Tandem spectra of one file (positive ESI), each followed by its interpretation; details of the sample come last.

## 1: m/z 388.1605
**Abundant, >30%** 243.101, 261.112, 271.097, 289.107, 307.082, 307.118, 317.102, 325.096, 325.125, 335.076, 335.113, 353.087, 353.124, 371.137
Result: C17H26NO9+; most likely C17H22O9 as [M+NH4]+. No structure assigned. tR 3.0 min.
Fragment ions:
  m/z 353.124 C17H21O8+ loss of H2O + NH3
  m/z 335.113 C17H19O7+ loss of 2 H2O + NH3
  m/z 317.102 C17H17O6+ loss of H9NO3
  m/z 307.118 C16H19O6+ loss of CH7NO3
  m/z 307.082 C15H15O7+ loss of C2H11NO2
  m/z 289.107 C16H17O5+ loss of CH9NO4
  m/z 271.097 C16H15O4+ loss of CH11NO5
  m/z 261.112 C15H17O4+ loss of C2H9NO5

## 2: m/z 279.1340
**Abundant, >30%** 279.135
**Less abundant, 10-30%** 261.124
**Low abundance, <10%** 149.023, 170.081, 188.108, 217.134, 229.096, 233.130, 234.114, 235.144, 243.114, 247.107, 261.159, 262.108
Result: Ion formula C14H19N2O4+; adduct and structure open. tR 3.0 min.
Fragment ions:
  m/z 279.135 C14H19N2O4+ (precursor)
  m/z 262.108 C14H16NO4+ loss of NH3
  m/z 261.124 C14H17N2O3+ loss of H2O
  m/z 243.114 C14H15N2O2+ loss of 2 H2O
  m/z 235.144 C13H19N2O2+ loss of CO2
  m/z 234.114 C13H16NO3+ loss of CH3NO
  m/z 233.130 C13H17N2O2+ loss of CH2O2
  m/z 229.096 C13H13N2O2+ loss of CH6O2
  m/z 217.134 C13H17N2O+ loss of CH2O3
  m/z 188.108 C12H14NO+ loss of C2H5NO3
  m/z 170.081 C8H12NO3+ loss of C6H7NO
  m/z 149.023 C8H5O3+ loss of C6H14N2O

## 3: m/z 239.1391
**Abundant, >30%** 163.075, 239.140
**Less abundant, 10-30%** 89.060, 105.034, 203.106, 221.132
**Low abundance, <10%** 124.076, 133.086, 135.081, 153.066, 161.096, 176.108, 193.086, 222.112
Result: Ion formula C12H19N2O3+; adduct and structure open. tR 3.0 min.
Fragment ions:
  m/z 239.140 C12H19N2O3+ (precursor)
  m/z 222.112 C12H16NO3+ loss of NH3
  m/z 193.086 C11H13O3+ loss of CH6N2
  m/z 176.108 C11H14NO+ loss of CH5NO2
  m/z 163.075 C10H11O2+ loss of C2H8N2O
  m/z 161.096 C11H13O+ loss of CH6N2O2
  m/z 153.066 C7H9N2O2+ loss of C5H10O
  m/z 135.081 C9H11O+ loss of C3H8N2O2
  m/z 124.076 C7H10NO+ loss of C5H9NO2
  m/z 105.034 C7H5O+ loss of C5H14N2O2

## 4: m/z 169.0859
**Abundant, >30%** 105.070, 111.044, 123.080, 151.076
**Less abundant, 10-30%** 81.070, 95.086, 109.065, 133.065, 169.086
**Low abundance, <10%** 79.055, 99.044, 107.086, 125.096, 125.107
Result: Ion formula C9H13O3+; adduct and structure open. tR 3.0 min.
Candidates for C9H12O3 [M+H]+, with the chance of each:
  3-methyl-2-(3-oxobutyl)-2H-furan-5-one, CC(=O)CCC1OC(=O)C=C1C, p=0.09
  Epoxyoxophorone, CC1(C)CC(=O)C2OC2(C)C1=O, p=0.04
  2-(3-oxobutyl)cyclopentane-1,3-dione, CC(=O)CCC1C(=O)CCC1=O, p=0.03
  CC(=O)CCC1=C(C)COC1=O (in silico), p=0.03
  something else, p=0.81
Fragment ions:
  m/z 169.086 C9H13O3+ (precursor)
  m/z 151.076 C9H11O2+ loss of H2O
  m/z 133.065 C9H9O+ loss of 2 H2O
  m/z 125.096 C8H13O+ loss of CO2
  m/z 123.080 C8H11O+ loss of CH2O2
  m/z 111.044 C6H7O2+ loss of C3H6O
  m/z 109.065 C7H9O+ loss of C2H4O2
  m/z 107.086 C8H11+ loss of CH2O3
  m/z 105.070 C8H9+ loss of CH2O2 + H2O
  m/z 95.086 C7H11+ loss of C2H2O3
  m/z 81.070 C6H9+ loss of C3H4O3
  m/z 79.055 C6H7+ loss of C3H6O3

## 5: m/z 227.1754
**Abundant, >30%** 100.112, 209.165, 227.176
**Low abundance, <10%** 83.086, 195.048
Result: Ion formula C12H23N2O2+; adduct and structure open. tR 3.0 min.
Fragment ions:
  m/z 227.176 C12H23N2O2+ (precursor)
  m/z 209.165 C12H21N2O+ loss of H2O
  m/z 100.112 C6H14N+ loss of C6H9NO2

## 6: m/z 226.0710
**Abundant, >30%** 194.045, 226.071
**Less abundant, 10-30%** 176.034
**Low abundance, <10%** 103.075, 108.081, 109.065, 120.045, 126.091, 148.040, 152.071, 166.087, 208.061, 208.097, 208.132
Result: C10H12NO5+; most likely C10H11NO5 as [M+H]+. No structure assigned. tR 3.0 min.
Fragment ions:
  m/z 226.071 C10H12NO5+ (precursor)
  m/z 208.061 C10H10NO4+ loss of H2O
  m/z 194.045 C9H8NO4+ loss of CH4O
  m/z 176.034 C9H6NO3+ loss of CH6O2
  m/z 126.091 C7H12NO+ loss of C3O4
  m/z 120.045 C7H6NO+ loss of C3H6O4
  m/z 109.065 C7H9O+ loss of C3H3NO4

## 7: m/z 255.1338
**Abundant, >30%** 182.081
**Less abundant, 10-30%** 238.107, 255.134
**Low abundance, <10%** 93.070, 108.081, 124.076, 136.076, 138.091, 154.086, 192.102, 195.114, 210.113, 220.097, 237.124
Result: Ion formula C12H19N2O4+; adduct and structure open. tR 3.0 min.
Fragment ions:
  m/z 255.134 C12H19N2O4+ (precursor)
  m/z 238.107 C12H16NO4+ loss of NH3
  m/z 237.124 C12H17N2O3+ loss of H2O
  m/z 220.097 C12H14NO3+ loss of H2O + NH3
  m/z 195.114 C10H15N2O2+ loss of C2H4O2
  m/z 192.102 C11H14NO2+ loss of CH5NO2
  m/z 182.081 C9H12NO3+ loss of C3H7NO
  m/z 154.086 C8H12NO2+ loss of C4H7NO2
  m/z 136.076 C8H10NO+ loss of C4H9NO3
  m/z 124.076 C7H10NO+ loss of C5H9NO3

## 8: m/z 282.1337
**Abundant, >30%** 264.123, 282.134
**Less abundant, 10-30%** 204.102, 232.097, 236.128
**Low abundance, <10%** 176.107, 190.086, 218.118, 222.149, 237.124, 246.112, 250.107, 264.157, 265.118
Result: C14H20NO5+; most likely C14H19NO5 as [M+H]+. No structure assigned. tR 3.0 min.
Fragment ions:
  m/z 282.134 C14H20NO5+ (precursor)
  m/z 264.123 C14H18NO4+ loss of H2O
  m/z 250.107 C13H16NO4+ loss of CH4O
  m/z 246.112 C14H16NO3+ loss of 2 H2O
  m/z 236.128 C13H18NO3+ loss of CH2O2
  m/z 232.097 C13H14NO3+ loss of CH6O2
  m/z 204.102 C12H14NO2+ loss of C2H6O3
  m/z 176.107 C11H14NO+ loss of C3H6O4

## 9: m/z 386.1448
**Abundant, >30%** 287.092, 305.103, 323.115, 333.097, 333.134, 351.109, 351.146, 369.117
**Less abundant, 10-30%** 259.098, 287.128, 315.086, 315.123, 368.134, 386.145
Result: Ion formula C17H24NO9+; adduct and structure open. tR 3.1 min.
Fragment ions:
  m/z 386.145 C17H24NO9+ (precursor)
  m/z 369.117 C17H21O9+ loss of NH3
  m/z 368.134 C17H22NO8+ loss of H2O
  m/z 351.109 C17H19O8+ loss of H2O + NH3
  m/z 333.097 C17H17O7+ loss of 2 H2O + NH3
  m/z 315.086 C17H15O6+ loss of H9NO3
  m/z 305.103 C16H17O6+ loss of CH7NO3
  m/z 287.092 C16H15O5+ loss of CH9NO4

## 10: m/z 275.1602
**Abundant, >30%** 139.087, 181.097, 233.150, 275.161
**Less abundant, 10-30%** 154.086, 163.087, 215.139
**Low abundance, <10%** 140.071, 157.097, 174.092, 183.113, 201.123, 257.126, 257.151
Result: Ion formula C12H23N2O5+; adduct and structure open. tR 3.1 min.
Fragment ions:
  m/z 275.161 C12H23N2O5+ (precursor)
  m/z 233.150 C10H21N2O4+ loss of C2H2O
  m/z 215.139 C10H19N2O3+ loss of C2H4O2
  m/z 201.123 C9H17N2O3+ loss of C3H6O2
  m/z 183.113 C9H15N2O2+ loss of C3H8O3
  m/z 181.097 C9H13N2O2+ loss of C3H10O3
  m/z 174.092 C11H12NO+ loss of CH11NO4
  m/z 163.087 C9H11N2O+ loss of C3H12O4
  m/z 157.097 C7H13N2O2+ loss of C5H10O3
  m/z 154.086 C8H12NO2+ loss of C4H11NO3
  m/z 140.071 C7H10NO2+ loss of C5H13NO3
  m/z 139.087 C7H11N2O+ loss of C5H12O4

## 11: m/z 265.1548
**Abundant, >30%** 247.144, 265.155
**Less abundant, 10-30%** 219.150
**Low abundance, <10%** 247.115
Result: Ion formula C14H21N2O3+; adduct and structure open. tR 3.1 min.
Fragment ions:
  m/z 265.155 C14H21N2O3+ (precursor)
  m/z 247.144 C14H19N2O2+ loss of H2O
  m/z 219.150 C13H19N2O+ loss of CH2O2

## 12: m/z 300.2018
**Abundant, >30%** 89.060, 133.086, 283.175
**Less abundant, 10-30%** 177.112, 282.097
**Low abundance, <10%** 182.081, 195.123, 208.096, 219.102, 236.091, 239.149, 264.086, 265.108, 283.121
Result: Hexaethylene glycol, OCCOCCOCCOCCOCCOCCO; C12H26O7, [M+NH4]+. No standard was run. Likely class: Organooxygen compounds. tR 3.1 min.
Candidates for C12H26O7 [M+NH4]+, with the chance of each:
  Hexaethylene glycol, OCCOCCOCCOCCOCCOCCO, p=0.93
  something else, p=0.07
Fragment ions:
  m/z 283.175 C12H27O7+ loss of NH3
  m/z 239.149 C10H23O6+ (*OCCOCCOCCOCCOCCO)
  m/z 195.123 C8H19O5+ (*OCCOCCOCCOCCO)
  m/z 133.086 C6H13O3+ (*CCOCCOCCO)
  m/z 89.060 C4H9O2+ (*CCOCCO)

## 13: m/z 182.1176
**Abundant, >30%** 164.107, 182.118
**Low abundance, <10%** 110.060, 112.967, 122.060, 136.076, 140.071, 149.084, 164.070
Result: C10H16NO2+; most likely C10H15NO2 as [M+H]+. No structure assigned. tR 3.1 min.
Fragment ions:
  m/z 182.118 C10H16NO2+ (precursor)
  m/z 164.107 C10H14NO+ loss of H2O
  m/z 136.076 C8H10NO+ loss of C2H6O

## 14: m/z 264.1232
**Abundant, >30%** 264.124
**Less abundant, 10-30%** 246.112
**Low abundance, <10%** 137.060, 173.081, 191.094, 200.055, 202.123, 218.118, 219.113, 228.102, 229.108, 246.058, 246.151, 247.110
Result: Best ion formula, uncertain: C14H18NO4+. tR 3.1 min.
Fragment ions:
  m/z 264.124 C14H18NO4+ (precursor)
  m/z 246.112 C14H16NO3+ loss of H2O
  m/z 228.102 C14H14NO2+ loss of 2 H2O
  m/z 218.118 C13H16NO2+ loss of CH2O2
  m/z 202.123 C13H16NO+ loss of CH2O3
  m/z 173.081 C8H13O4+ loss of C6H5N
  m/z 137.060 C8H9O2+ loss of C6H9NO2

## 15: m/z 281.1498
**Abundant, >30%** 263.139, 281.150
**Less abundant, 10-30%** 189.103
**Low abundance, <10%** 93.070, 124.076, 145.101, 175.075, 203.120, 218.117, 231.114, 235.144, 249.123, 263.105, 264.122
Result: Ion formula C14H21N2O4+; adduct and structure open. tR 3.1 min.
Fragment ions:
  m/z 281.150 C14H21N2O4+ (precursor)
  m/z 264.122 C14H18NO4+ loss of NH3
  m/z 263.139 C14H19N2O3+ loss of H2O
  m/z 249.123 C13H17N2O3+ loss of CH4O
  m/z 235.144 C13H19N2O2+ loss of CH2O2
  m/z 231.114 C13H15N2O2+ loss of CH6O2
  m/z 218.117 C13H16NO2+ loss of CH5NO2
  m/z 189.103 C11H13N2O+ loss of C3H8O3

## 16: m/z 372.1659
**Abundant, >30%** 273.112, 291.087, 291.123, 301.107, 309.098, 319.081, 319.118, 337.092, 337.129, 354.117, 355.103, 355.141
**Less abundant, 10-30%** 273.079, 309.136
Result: Ion formula C17H26NO8+; adduct and structure open. tR 3.1 min.
Fragment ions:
  m/z 337.129 C17H21O7+ loss of H2O + NH3
  m/z 319.118 C17H19O6+ loss of 2 H2O + NH3
  m/z 301.107 C17H17O5+ loss of H9NO3
  m/z 291.123 C16H19O5+ loss of CH7NO3
  m/z 291.087 C15H15O6+ loss of C2H11NO2
  m/z 273.112 C16H17O4+ loss of CH9NO4

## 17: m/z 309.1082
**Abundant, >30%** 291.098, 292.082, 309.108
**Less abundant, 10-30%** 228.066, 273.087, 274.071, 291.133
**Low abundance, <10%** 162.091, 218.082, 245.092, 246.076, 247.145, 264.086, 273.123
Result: Best ion formula, uncertain: C14H17N2O6+. tR 3.2 min.
Fragment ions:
  m/z 309.108 C14H17N2O6+ (precursor)
  m/z 292.082 C14H14NO6+ loss of NH3
  m/z 291.098 C14H15N2O5+ loss of H2O
  m/z 274.071 C14H12NO5+ loss of H2O + NH3
  m/z 273.087 C14H13N2O4+ loss of 2 H2O
  m/z 264.086 C13H14NO5+ loss of CH3NO
  m/z 246.076 C13H12NO4+ loss of CH5NO2
  m/z 245.092 C13H13N2O3+ loss of CH2O2 + H2O
  m/z 228.066 C13H10NO3+ loss of CH7NO3
  m/z 218.082 C12H12NO3+ loss of C2H5NO3
  m/z 162.091 C10H12NO+ loss of C4H5NO5

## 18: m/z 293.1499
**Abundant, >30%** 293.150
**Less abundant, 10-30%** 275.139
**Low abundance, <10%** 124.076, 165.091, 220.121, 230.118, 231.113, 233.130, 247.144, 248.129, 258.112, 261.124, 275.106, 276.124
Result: Ion formula C15H21N2O4+; adduct and structure open. Possibly formed in the source. tR 3.2 min.
Fragment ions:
  m/z 293.150 C15H21N2O4+ (precursor)
  m/z 276.124 C15H18NO4+ loss of NH3
  m/z 275.139 C15H19N2O3+ loss of H2O
  m/z 261.124 C14H17N2O3+ loss of CH4O
  m/z 258.112 C15H16NO3+ loss of H2O + NH3
  m/z 248.129 C14H18NO3+ loss of CH3NO
  m/z 247.144 C14H19N2O2+ loss of CH2O2
  m/z 231.113 C13H15N2O2+ loss of C2H6O2
  m/z 230.118 C14H16NO2+ loss of CH5NO2
  m/z 220.121 C12H16N2O2+•
  m/z 165.091 C10H13O2+ loss of C5H8N2O2
  m/z 124.076 C7H10NO+ loss of C8H11NO3

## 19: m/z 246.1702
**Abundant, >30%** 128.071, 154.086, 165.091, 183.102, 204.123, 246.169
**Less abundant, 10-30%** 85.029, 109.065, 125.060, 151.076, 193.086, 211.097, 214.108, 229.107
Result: Ion formula C12H24NO4+; adduct and structure open. tR 3.2 min.
Fragment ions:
  m/z 246.169 C12H24NO4+ (precursor)
  m/z 204.123 C9H18NO4+ loss of C3H6
  m/z 183.102 C10H15O3+ loss of C2H9NO
  m/z 165.091 C10H13O2+ loss of C2H11NO2
  m/z 151.076 C9H11O2+ loss of C3H13NO2
  m/z 125.060 C7H9O2+ loss of C5H15NO2
  m/z 109.065 C7H9O+ loss of C5H15NO3
  m/z 85.029 C4H5O2+ loss of C8H19NO2

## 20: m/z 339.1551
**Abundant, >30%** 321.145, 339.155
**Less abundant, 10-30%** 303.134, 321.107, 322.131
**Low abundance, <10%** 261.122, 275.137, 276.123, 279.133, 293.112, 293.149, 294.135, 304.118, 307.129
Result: Ion formula C16H23N2O6+; adduct and structure open. tR 3.2 min.
Candidates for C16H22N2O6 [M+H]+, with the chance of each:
  Pyriferine b, C=C1CCC(OC)C(=O)C1=C(O)C1(C)NC(=O)CCC(N)C(=O)O1, p=0.13
  something else, p=0.87
Fragment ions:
  m/z 339.155 C16H23N2O6+ (precursor)
  m/z 321.145 C16H21N2O5+ loss of H2O
  m/z 307.129 C15H19N2O5+ loss of CH4O
  m/z 304.118 C16H18NO5+ loss of H2O + NH3
  m/z 303.134 C16H19N2O4+ loss of 2 H2O
  m/z 293.149 C15H21N2O4+ loss of CH2O2
  m/z 276.123 C15H18NO4+ loss of CH5NO2

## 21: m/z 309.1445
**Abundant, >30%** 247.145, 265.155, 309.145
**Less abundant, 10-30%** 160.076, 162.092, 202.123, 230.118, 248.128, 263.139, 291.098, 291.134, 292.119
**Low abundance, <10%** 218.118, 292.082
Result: Ion formula C15H21N2O5+; adduct and structure open. tR 3.2 min.
Fragment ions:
  m/z 309.145 C15H21N2O5+ (precursor)
  m/z 292.119 C15H18NO5+ loss of NH3
  m/z 291.134 C15H19N2O4+ loss of H2O
  m/z 265.155 C14H21N2O3+ loss of CO2
  m/z 263.139 C14H19N2O3+ loss of CH2O2
  m/z 248.128 C14H18NO3+ loss of CH3NO2
  m/z 247.145 C14H19N2O2+ loss of CH2O3
  m/z 230.118 C14H16NO2+ loss of CH5NO3
  m/z 218.118 C13H16NO2+ loss of C2H5NO3
  m/z 202.123 C13H16NO+ loss of C2H5NO4
  m/z 162.092 C10H12NO+ loss of C5H9NO4
  m/z 160.076 C10H10NO+ loss of C5H11NO4

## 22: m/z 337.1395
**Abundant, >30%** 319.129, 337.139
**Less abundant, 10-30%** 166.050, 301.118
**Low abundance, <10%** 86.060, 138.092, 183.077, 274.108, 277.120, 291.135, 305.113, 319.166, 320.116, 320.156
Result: Ion formula C16H21N2O6+; adduct and structure open. tR 3.2 min.
Fragment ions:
  m/z 337.139 C16H21N2O6+ (precursor)
  m/z 319.129 C16H19N2O5+ loss of H2O
  m/z 305.113 C15H17N2O5+ loss of CH4O
  m/z 301.118 C16H17N2O4+ loss of 2 H2O
  m/z 274.108 C15H16NO4+ loss of CH5NO2
  m/z 183.077 C8H11N2O3+ loss of C8H10O3
  m/z 166.050 C8H8NO3+ loss of C8H13NO3
  m/z 138.092 C8H12NO+ loss of C8H9NO5
  m/z 86.060 C4H8NO+

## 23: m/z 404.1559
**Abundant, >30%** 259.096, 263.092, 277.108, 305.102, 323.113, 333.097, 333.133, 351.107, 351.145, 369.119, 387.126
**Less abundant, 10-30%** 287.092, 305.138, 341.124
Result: C17H26NO10+; most likely C17H22O10 as [M+NH4]+. No structure assigned. tR 3.2 min.
Fragment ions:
  m/z 369.119 C17H21O9+ loss of H2O + NH3
  m/z 351.107 C17H19O8+ loss of 2 H2O + NH3
  m/z 341.124 C16H21O8+ loss of CH5NO2
  m/z 333.097 C17H17O7+ loss of H9NO3
  m/z 323.113 C16H19O7+ loss of CH7NO3
  m/z 305.102 C16H17O6+ loss of CH9NO4
  m/z 287.092 C16H15O5+ loss of CH11NO5
  m/z 277.108 C15H17O5+ loss of C2H9NO5
  m/z 263.092 C14H15O5+ loss of C3H11NO5
  m/z 259.096 C15H15O4+ loss of C2H11NO6

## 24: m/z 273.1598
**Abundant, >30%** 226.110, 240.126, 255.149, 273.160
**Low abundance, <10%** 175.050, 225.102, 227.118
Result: C16H21N2O2+; most likely C16H20N2O2 as [M+H]+. No structure assigned. tR 3.2 min.
Fragment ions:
  m/z 273.160 C16H21N2O2+ (precursor)
  m/z 255.149 C16H19N2O+ loss of H2O
  m/z 240.126 C15H16N2O+•
  m/z 227.118 C14H15N2O+ loss of C2H6O
  m/z 226.110 C14H14N2O+•
  m/z 175.050 C9H7N2O2+ loss of C7H14

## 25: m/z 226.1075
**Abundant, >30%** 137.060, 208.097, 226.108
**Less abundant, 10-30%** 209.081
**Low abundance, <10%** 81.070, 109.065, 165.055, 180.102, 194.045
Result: Ion formula C11H16NO4+; adduct and structure open. tR 3.2 min.
Fragment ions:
  m/z 226.108 C11H16NO4+ (precursor)
  m/z 209.081 C11H13O4+ loss of NH3
  m/z 208.097 C11H14NO3+ loss of H2O
  m/z 180.102 C10H14NO2+ loss of CH2O2
  m/z 137.060 C8H9O2+ loss of C3H7NO2
  m/z 81.070 C6H9+ loss of C5H7NO4

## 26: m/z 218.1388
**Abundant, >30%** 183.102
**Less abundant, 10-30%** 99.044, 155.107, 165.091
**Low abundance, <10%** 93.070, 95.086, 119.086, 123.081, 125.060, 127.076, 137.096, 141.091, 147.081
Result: Ion formula C10H20NO4+; adduct and structure open. tR 3.3 min.
Fragment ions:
  m/z 183.102 C10H15O3+ loss of H2O + NH3
  m/z 165.091 C10H13O2+ loss of 2 H2O + NH3
  m/z 155.107 C9H15O2+ loss of CH5NO2
  m/z 141.091 C8H13O2+ loss of C2H7NO2
  m/z 137.096 C9H13O+ loss of CH7NO3
  m/z 127.076 C7H11O2+ loss of C3H9NO2
  m/z 123.081 C8H11O+ loss of C2H9NO3
  m/z 99.044 C5H7O2+ loss of C5H13NO2

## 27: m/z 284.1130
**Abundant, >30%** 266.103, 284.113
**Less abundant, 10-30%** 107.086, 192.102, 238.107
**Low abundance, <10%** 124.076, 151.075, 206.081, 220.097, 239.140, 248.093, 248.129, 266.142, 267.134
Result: C13H18NO6+; most likely C13H17NO6 as [M+H]+. No structure assigned. tR 3.3 min.
Fragment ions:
  m/z 284.113 C13H18NO6+ (precursor)
  m/z 266.103 C13H16NO5+ loss of H2O
  m/z 248.093 C13H14NO4+ loss of 2 H2O
  m/z 238.107 C12H16NO4+ loss of CH2O2
  m/z 220.097 C12H14NO3+ loss of CH2O2 + H2O
  m/z 192.102 C11H14NO2+ loss of C2H4O4
  m/z 151.075 C9H11O2+ loss of C4H7NO4
  m/z 124.076 C7H10NO+ loss of C6H8O5
  m/z 107.086 C8H11+ loss of C5H7NO6

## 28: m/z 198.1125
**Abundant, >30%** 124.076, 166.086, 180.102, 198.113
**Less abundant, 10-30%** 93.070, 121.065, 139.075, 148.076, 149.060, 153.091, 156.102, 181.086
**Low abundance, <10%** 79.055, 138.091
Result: Ion formula C10H16NO3+; adduct and structure open. tR 3.3 min.
Fragment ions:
  m/z 198.113 C10H16NO3+ (precursor)
  m/z 181.086 C10H13O3+ loss of NH3
  m/z 180.102 C10H14NO2+ loss of H2O
  m/z 166.086 C9H12NO2+ loss of CH4O
  m/z 156.102 C8H14NO2+ loss of C2H2O
  m/z 153.091 C9H13O2+ loss of CH3NO
  m/z 149.060 C9H9O2+ loss of CH7NO
  m/z 148.076 C9H10NO+ loss of CH6O2
  m/z 139.075 C8H11O2+ loss of C2H5NO
  m/z 138.091 C8H12NO+ loss of C2H4O2
  m/z 124.076 C7H10NO+ loss of C3H6O2
  m/z 121.065 C8H9O+ loss of C2H7NO2
  m/z 93.070 C7H9+ loss of C3H7NO3
  m/z 79.055 C6H7+ loss of C4H9NO3

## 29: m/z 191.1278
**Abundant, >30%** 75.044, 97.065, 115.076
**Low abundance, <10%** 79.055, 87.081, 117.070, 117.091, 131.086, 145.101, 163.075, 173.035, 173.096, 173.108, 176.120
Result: Ion formula C9H19O4+; adduct and structure open. tR 3.3 min.
Fragment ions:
  m/z 117.091 C6H13O2+ loss of C3H6O2
  m/z 115.076 C6H11O2+ loss of C3H8O2
  m/z 97.065 C6H9O+ loss of C3H10O3
  m/z 87.081 C5H11O+ loss of C4H8O3
  m/z 79.055 C6H7+ loss of C3H12O4
  m/z 75.044 C3H7O2+ loss of C6H12O2

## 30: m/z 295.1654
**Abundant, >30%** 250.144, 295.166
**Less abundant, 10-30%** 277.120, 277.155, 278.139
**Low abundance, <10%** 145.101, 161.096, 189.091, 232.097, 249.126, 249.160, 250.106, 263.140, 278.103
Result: Ion formula C15H23N2O4+; adduct and structure open. tR 3.3 min.
Fragment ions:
  m/z 295.166 C15H23N2O4+ (precursor)
  m/z 278.139 C15H20NO4+ loss of NH3
  m/z 277.155 C15H21N2O3+ loss of H2O
  m/z 263.140 C14H19N2O3+ loss of CH4O
  m/z 250.144 C14H20NO3+ loss of CH3NO
  m/z 249.160 C14H21N2O2+ loss of CH2O2
  m/z 232.097 C13H14NO3+ loss of C2H9NO
  m/z 189.091 C12H13O2+ loss of C3H10N2O2
  m/z 161.096 C11H13O+ loss of C4H10N2O3
  m/z 145.101 C11H13+ loss of C4H10N2O4

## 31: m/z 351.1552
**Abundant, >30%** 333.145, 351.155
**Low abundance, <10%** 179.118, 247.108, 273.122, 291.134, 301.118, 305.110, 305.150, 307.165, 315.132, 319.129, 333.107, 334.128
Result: Ion formula C17H23N2O6+; adduct and structure open. tR 3.3 min.
Fragment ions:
  m/z 351.155 C17H23N2O6+ (precursor)
  m/z 334.128 C17H20NO6+ loss of NH3
  m/z 333.145 C17H21N2O5+ loss of H2O
  m/z 319.129 C16H19N2O5+ loss of CH4O
  m/z 307.165 C16H23N2O4+ loss of CO2
  m/z 305.150 C16H21N2O4+ loss of CH2O2
  m/z 301.118 C16H17N2O4+ loss of CH6O2
  m/z 291.134 C15H19N2O4+ loss of C2H4O2
  m/z 247.108 C13H15N2O3+ loss of C4H8O3
  m/z 179.118 C10H15N2O+ loss of C7H8O5

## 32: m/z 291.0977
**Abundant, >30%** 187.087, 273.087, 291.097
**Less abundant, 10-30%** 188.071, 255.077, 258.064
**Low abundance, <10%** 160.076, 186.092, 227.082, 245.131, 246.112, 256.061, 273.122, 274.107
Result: Best ion formula, uncertain: C14H15N2O5+. tR 3.3 min.
Fragment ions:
  m/z 291.097 C14H15N2O5+ (precursor)
  m/z 273.087 C14H13N2O4+ loss of H2O
  m/z 258.064 C13H10N2O4+•
  m/z 256.061 C14H10NO4+ loss of H2O + NH3
  m/z 255.077 C14H11N2O3+ loss of 2 H2O
  m/z 227.082 C13H11N2O2+ loss of CH2O2 + H2O
  m/z 188.071 C11H10NO2+ loss of C3H5NO3
  m/z 187.087 C11H11N2O+ loss of C3H4O4
  m/z 186.092 C12H12NO+ loss of C2H3NO4
  m/z 160.076 C10H10NO+ loss of C4H5NO4

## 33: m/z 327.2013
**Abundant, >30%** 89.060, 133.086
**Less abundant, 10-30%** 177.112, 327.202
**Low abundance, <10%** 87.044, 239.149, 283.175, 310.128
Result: Ion formula C14H31O8+; adduct and structure open. tR 3.4 min.
Fragment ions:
  m/z 327.202 C14H31O8+ (precursor)
  m/z 177.112 C8H17O4+ loss of C6H14O4
  m/z 133.086 C6H13O3+ loss of C8H18O5
  m/z 89.060 C4H9O2+

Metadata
Source given for the study: environmental samples
Instrument: Q Exactive
Study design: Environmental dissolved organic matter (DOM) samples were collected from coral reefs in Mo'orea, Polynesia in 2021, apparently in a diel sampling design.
Setting: coral reef
Material: reef water dissolved organic matter
Data set: Moorea2021 Diel PearlJam Recharge
Repository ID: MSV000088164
